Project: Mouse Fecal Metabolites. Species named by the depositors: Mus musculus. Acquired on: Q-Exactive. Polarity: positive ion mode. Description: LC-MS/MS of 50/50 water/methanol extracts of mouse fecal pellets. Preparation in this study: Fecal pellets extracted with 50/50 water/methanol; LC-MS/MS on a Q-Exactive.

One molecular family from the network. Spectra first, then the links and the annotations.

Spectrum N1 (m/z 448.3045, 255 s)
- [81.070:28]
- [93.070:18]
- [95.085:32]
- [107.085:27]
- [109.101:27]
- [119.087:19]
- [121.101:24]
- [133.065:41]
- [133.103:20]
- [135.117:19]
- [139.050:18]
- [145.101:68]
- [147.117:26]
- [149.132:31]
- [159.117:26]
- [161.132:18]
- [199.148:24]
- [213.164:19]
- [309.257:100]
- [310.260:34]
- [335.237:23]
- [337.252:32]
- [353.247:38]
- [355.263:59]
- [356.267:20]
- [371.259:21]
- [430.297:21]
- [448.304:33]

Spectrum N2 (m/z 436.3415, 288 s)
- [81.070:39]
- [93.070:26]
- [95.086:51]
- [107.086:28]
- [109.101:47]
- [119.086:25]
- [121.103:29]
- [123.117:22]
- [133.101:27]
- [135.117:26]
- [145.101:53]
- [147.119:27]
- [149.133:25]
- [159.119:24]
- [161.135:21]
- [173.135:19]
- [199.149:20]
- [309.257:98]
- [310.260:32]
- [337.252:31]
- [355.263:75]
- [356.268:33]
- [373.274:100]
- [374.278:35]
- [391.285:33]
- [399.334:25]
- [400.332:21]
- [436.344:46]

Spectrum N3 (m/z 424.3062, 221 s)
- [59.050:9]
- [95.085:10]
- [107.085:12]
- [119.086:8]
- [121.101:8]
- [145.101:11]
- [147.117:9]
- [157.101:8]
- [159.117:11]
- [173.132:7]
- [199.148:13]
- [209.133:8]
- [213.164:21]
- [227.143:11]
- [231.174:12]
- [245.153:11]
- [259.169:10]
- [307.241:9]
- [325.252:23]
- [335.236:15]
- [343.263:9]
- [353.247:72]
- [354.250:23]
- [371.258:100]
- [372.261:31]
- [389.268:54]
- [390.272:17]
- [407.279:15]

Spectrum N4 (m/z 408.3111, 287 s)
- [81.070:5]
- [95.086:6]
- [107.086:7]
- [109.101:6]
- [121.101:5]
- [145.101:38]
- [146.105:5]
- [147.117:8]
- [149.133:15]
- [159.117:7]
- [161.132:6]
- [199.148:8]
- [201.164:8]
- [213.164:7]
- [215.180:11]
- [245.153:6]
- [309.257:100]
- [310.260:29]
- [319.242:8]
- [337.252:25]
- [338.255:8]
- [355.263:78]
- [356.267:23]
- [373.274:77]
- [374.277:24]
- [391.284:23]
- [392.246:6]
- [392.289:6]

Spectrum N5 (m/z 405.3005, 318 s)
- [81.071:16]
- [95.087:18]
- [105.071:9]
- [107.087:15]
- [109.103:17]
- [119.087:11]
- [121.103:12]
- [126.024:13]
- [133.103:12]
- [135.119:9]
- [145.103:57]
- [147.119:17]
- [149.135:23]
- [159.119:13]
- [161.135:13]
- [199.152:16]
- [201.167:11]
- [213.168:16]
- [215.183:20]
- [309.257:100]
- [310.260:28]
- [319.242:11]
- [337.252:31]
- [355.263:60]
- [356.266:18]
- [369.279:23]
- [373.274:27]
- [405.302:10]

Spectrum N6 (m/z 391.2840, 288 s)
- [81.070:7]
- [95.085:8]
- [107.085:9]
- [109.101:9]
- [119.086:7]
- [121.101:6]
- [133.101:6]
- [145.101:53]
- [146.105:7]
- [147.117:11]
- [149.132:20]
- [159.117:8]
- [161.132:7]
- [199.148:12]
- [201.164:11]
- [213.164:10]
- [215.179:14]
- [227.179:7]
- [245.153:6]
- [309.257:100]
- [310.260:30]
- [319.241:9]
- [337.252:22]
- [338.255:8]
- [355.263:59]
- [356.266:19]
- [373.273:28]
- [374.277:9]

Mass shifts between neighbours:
N6 to N4: +17.027, +H3N
N6 to N5: +14.017, +CH2
N6 to N2: +45.057, +C2H7N
N6 to N1: +57.020, +C2H3NO
N4 to N3: +15.995, +O

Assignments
N6: [M+H]+ of 12-Ketolithocholic acid (C24H38O4); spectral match. C1CC2C3CCC4CC(O)CCC4(C)C3CC(=O)C2(C)C1C(C)CCC(=O)O. Belongs to Lipids and lipid-like molecules > Steroids and steroid derivatives.
N4: [M+NH4]+ of C24H38O4. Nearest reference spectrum 12-Ketolithocholic acid, CC(CCC(=O)O)C1CCC2C3CCC4CC(O)CCC4(C)C3CC(=O)C12C; the fit is partial, so an isomer is as likely. Class: Lipids and lipid-like molecules / Steroids and steroid derivatives.
N5: Neutral formula C25H40O4 ([M+H]+); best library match methyl (3alpha)-3-hydroxy-12-oxocholan-24-oate, SMILES COC(=O)CCC(C)C1CCC2C3CCC4CC(O)CCC4(C)C3CC(=O)C12C. Compound class: Lipids and lipid-like molecules / Steroids and steroid derivatives.
N2: Ion formula C26H46NO4+; adduct and structure open. Class: Steroids and steroid derivatives.
N1: Ion formula C26H42NO5+; adduct and structure open. Class: Steroids and steroid derivatives.
N3: Propagated from N4 (+O): C24H38O5 as [M+NH4]+. Suggests an extra oxygen (hydroxylated or oxidized form).
